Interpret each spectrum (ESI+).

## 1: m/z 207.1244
165.1137: 999 (C8H13N4+ (loss of C2H2O)) / 207.1243: 337 (C10H15N4O+ precursor) / 166.0975: 296 (C8H12N3O+ (loss of C2H3N)) / 148.0870: 273 (C8H10N3+ (loss of C2H5NO)) / 124.0871: 227 (C6H10N3+ (loss of C4H5NO)) / 115.9642: 162 / 83.0606: 160 (C4H7N2+) / 166.1167: 75 / 149.0711: 66 (C8H9N2O+ (loss of C2H6N2)) / 133.9747: 55 / 125.0710: 41 (C6H9N2O+ (loss of C4H6N2)) / 190.0973: 41 (C10H12N3O+ (loss of NH3)) / 84.0445: 38 / 149.0596: 36 / 184.0017: 26 / 150.0663: 23
-> Ion C10H15N4O+, likely [M+H]+ of C10H14N4O; structure open. Retention 5.5 min.

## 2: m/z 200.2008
200.2009: 999 (C12H26NO+ precursor) / 69.0703: 304 (C5H9+) / 84.0810: 259 (C5H10N+) / 70.0655: 224 (C4H8N+) / 55.0548: 210 (C4H7+) / 83.0858: 198 (C6H11+) / 128.1434: 184 (C8H18N+ (loss of C4H8O)) / 97.1012: 127 (C7H13+) / 74.0968: 114 (C4H12N+) / 57.0704: 82 (C4H9+) / 159.1173: 75 / 145.1013: 74 / 131.9743: 59 / 98.0965: 44 (C6H12N+) / 182.1899: 43 (C12H24N+ (loss of H2O)) / 56.0500: 39 (C3H6N+) / 170.1780: 35 / 67.0547: 35 (C5H7+) / 71.0860: 33 (C5H11+) / 111.1173: 33 (C8H15+ (loss of C4H11NO)) / 100.0757: 33 (C5H10NO+) / 81.0701: 32 (C6H9+)
-> Ion C12H26NO+, likely [M+H]+ of C12H25NO; structure open. Retention 5.5 min.

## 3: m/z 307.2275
219.1746: 999 (C15H23O+ (loss of C4H8O2)) / 275.2004: 627 (C18H27O2+ (loss of CH4O)) / 81.0701: 568 (C6H9+) / 91.0543: 520 (C7H7+) / 107.0855: 501 (C8H11+) / 95.0855: 422 (C7H11+) / 105.0701: 412 (C8H9+) / 90.9767: 350 / 119.0856: 345 (C9H11+) / 133.1013: 333 (C10H13+) / 93.0700: 331 (C7H9+) / 131.0856: 311 (C10H11+) / 57.0340: 305 (C3H5O+) / 117.0701: 298 (C9H9+) / 125.0961: 287 (C8H13O+) / 67.0546: 277 (C5H7+) / 129.0698: 267 (C10H9+) / 149.0963: 257 (C10H13O+) / 121.1011: 231 / 79.0544: 231 (C6H7+) / 105.0335: 220 (C7H5O+) / 109.1013: 218 (C8H13+)
-> Ion formula C19H31O3+; adduct and structure open. Retention 5.4 min.

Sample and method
Source: Mus musculus
MS platform: Q Exactive
Study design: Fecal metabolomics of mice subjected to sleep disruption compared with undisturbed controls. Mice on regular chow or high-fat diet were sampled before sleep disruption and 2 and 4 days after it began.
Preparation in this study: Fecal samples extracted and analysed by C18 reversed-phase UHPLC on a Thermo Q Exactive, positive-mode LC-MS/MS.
Sample metadata: method: C18 RP UHPLC, Q Exactive, positive mode; time: before sleep disruption; material: feces; treatment: sleep disruption; medium: regular chow diet; latitude and longitude as deposited: 42.06 N, 87.67 W; strain: C57BL/6N
Project: ONR MouseStudy
